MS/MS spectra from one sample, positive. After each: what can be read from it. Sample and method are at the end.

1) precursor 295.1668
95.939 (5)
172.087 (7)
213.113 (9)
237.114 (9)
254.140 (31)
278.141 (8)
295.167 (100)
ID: Composition C16H19N6+; not identified further. This ion alone may not settle the call. Elutes at 1.9 min.
Peak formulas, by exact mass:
295.167 = C16H19N6+ (precursor)
278.141 = C16H16N5+ loss of NH3
254.140 = C14H16N5+ loss of C2H3N
237.114 = C14H13N4+ loss of C2H6N2
213.113 = C12H13N4+ loss of C4H6N2
172.087 = C10H10N3+ loss of C6H9N3

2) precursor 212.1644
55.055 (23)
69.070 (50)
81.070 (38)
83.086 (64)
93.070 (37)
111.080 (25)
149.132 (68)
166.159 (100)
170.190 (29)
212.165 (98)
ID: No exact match. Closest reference: Dodecanedioic acid, O=C(O)CCCCCCCCCCC(=O)O ([M+H-H2O]+ 213.1485), shifted by -0.9840 (+HN -O). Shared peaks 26, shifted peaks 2. That gives C12H22NO2+. Treat the relationship as a lead only. Elutes at 2.2 min.
Peak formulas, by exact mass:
212.165 = C12H22NO2+ (precursor)
166.159 = C11H20N+ loss of CH2O2
149.132 = C11H17+ loss of CH5NO2
111.080 = C7H11O+ loss of C5H11NO
93.070 = C7H9+ loss of C5H13NO2
83.086 = C6H11+ loss of C6H11NO2
81.070 = C6H9+ loss of C6H13NO2
69.070 = C5H9+ loss of C7H13NO2
55.055 = C4H7+ loss of C8H15NO2

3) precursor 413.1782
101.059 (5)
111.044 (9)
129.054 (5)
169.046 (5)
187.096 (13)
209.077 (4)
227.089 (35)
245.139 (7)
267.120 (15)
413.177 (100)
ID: C18H30NaO9+; most likely C18H30O9 as [M+Na]+. No structure assigned. Elutes at 2.2 min.
Peak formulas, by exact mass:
413.177 = C18H30NaO9+ (precursor)
267.120 = C12H20NaO5+ loss of C6H10O4
245.139 = C12H21O5+ loss of C6H9NaO4
227.089 = C9H16NaO5+ loss of C9H14O4
209.077 = C9H14NaO4+
187.096 = C9H15O4+
169.046 = C6H10NaO4+
129.054 = C6H9O3+
111.044 = C6H7O2+
101.059 = C5H9O2+

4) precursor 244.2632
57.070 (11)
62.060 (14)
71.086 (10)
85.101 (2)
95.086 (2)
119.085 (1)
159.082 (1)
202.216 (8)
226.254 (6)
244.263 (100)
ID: C15H34NO+; most likely C15H33NO as [M+H]+. No structure assigned. Elutes at 2.4 min.
Candidates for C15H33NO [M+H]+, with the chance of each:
2-(tridecan-2-ylamino)ethanol, CCCCCCCCCCCC(C)NCCO, p=0.15
none of these, p=0.85
Peak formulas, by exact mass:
244.263 = C15H34NO+ (precursor)
226.254 = C15H32N+ loss of H2O
202.216 = C12H28NO+ loss of C3H6
95.086 = C7H11+ loss of C8H23NO
85.101 = C6H13+ loss of C9H21NO
71.086 = C5H11+ loss of C10H23NO
62.060 = C2H8NO+ loss of C13H26
57.070 = C4H9+ loss of C11H25NO

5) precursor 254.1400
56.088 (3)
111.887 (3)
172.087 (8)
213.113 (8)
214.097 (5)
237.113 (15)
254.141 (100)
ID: Composition C14H16N5+; not identified further. Elutes at 1.9 min.
Peak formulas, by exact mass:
254.141 = C14H16N5+ (precursor)
237.113 = C14H13N4+ loss of NH3
213.113 = C12H13N4+ loss of C2H3N
172.087 = C10H10N3+ loss of C4H6N2

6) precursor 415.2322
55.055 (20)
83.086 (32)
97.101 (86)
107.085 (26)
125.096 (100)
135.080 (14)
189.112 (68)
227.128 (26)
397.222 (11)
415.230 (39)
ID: Composition C21H35O8+; not identified further. Elutes at 2.2 min.
Peak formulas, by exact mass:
415.230 = C21H35O8+ (precursor)
397.222 = C21H33O7+ loss of H2O
227.128 = C12H19O4+ loss of C9H16O4
189.112 = C9H17O4+
135.080 = C9H11O+
125.096 = C8H13O+
107.085 = C8H11+
97.101 = C7H13+
83.086 = C6H11+
55.055 = C4H7+

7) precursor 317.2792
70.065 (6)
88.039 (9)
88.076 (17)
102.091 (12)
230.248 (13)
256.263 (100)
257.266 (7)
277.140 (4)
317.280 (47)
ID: Composition C17H37N2O3+; not identified further. Elutes at 2.3 min.
Candidates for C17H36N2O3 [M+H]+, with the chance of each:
CCCCCCCCCCCCN(CCO)CCOC(N)=O (in silico), p=0.11
none of these, p=0.89
Peak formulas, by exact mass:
317.280 = C17H37N2O3+ (precursor)
256.263 = C16H34NO+ loss of CH3NO2
230.248 = C14H32NO+ loss of C3H5NO2
102.091 = C5H12NO+
88.076 = C4H10NO+
88.039 = C3H6NO2+
70.065 = C4H8N+

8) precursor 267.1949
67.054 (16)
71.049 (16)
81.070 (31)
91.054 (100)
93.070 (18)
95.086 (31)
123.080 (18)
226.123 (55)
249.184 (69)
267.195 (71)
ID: Composition C16H27O3+; not identified further. Elutes at 2.4 min.
Peak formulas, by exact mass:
267.195 = C16H27O3+ (precursor)
249.184 = C16H25O2+ loss of H2O
123.080 = C8H11O+ loss of C8H16O2
95.086 = C7H11+ loss of C9H16O3
93.070 = C7H9+ loss of C9H18O3
91.054 = C7H7+ loss of C9H20O3
81.070 = C6H9+ loss of C10H18O3
71.049 = C4H7O+ loss of C12H20O2
67.054 = C5H7+

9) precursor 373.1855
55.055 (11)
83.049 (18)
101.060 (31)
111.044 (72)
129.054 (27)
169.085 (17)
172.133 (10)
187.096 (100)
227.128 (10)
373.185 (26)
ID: Composition C18H29O8+; not identified further. Elutes at 2.2 min.
Peak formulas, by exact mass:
373.185 = C18H29O8+ (precursor)
227.128 = C12H19O4+ loss of C6H10O4
187.096 = C9H15O4+ loss of C9H14O4
169.085 = C9H13O3+
129.054 = C6H9O3+
111.044 = C6H7O2+
101.060 = C5H9O2+
83.049 = C5H7O+
55.055 = C4H7+

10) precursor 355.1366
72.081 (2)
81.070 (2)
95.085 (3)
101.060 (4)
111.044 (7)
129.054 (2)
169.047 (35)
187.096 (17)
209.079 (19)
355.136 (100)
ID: C15H24NaO8+; most likely C15H24O8 as [M+Na]+. No structure assigned. Class: Carboxylic acids and derivatives. Elutes at 2.1 min.
Candidates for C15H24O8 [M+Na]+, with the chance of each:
6-[2-(5-carboxypentanoyloxy)propoxy]-6-oxohexanoic acid, CC(COC(=O)CCCCC(=O)O)OC(=O)CCCCC(=O)O, p=0.50
6-[3-(5-carboxypentanoyloxy)propoxy]-6-oxohexanoic acid, O=C(O)CCCCC(=O)OCCCOC(=O)CCCCC(=O)O, p=0.08
6-[1-(5-carboxypentanoyloxy)propoxy]-6-oxohexanoic acid, CCC(OC(=O)CCCCC(=O)O)OC(=O)CCCCC(=O)O, p=0.04
none of these, p=0.38
Peak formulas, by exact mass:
355.136 = C15H24NaO8+ (precursor)
209.079 = C9H14NaO4+ loss of C6H10O4
187.096 = C9H15O4+ loss of C6H9NaO4
169.047 = C6H10NaO4+ loss of C9H14O4
129.054 = C6H9O3+
111.044 = C6H7O2+
101.060 = C5H9O2+
95.085 = C7H11+
81.070 = C6H9+

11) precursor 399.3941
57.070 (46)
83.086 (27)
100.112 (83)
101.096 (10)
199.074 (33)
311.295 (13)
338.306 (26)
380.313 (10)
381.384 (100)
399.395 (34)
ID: C24H51N2O2+; most likely C24H50N2O2 as [M+H]+. No structure assigned. Class: Fatty Acyls. Elutes at 2.4 min.
Candidates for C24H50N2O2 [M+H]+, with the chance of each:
N-(6-aminohexyl)-12-hydroxyoctadecanamide, CCCCCCC(O)CCCCCCCCCCC(=O)NCCCCCCN, p=0.30
CCCCCCCCCCCCCCCC(O)CC(=O)NCCCCCCN (in silico), p=0.09
none of these, p=0.61
Peak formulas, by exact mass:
399.395 = C24H51N2O2+ (precursor)
381.384 = C24H49N2O+ loss of H2O
311.295 = C20H39O2+ loss of C4H12N2
101.096 = C6H13O+
100.112 = C6H14N+
83.086 = C6H11+
57.070 = C4H9+

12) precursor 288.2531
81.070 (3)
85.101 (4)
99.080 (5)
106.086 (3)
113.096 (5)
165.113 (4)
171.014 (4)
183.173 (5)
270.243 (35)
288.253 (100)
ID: Composition C16H34NO3+; not identified further. Elutes at 2.1 min.
Peak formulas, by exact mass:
288.253 = C16H34NO3+ (precursor)
270.243 = C16H32NO2+ loss of H2O
183.173 = C12H23O+ loss of C4H11NO2
113.096 = C7H13O+ loss of C9H21NO2
106.086 = C4H12NO2+ loss of C12H22O
99.080 = C6H11O+ loss of C10H23NO2
85.101 = C6H13+
81.070 = C6H9+

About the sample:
Mass spectrometer: Q Exactive
Run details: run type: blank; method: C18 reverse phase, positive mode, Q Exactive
Dataset: ONR Primary - Stool
Tags: sleep, GNPS, ONR, Stool, Metabolomics
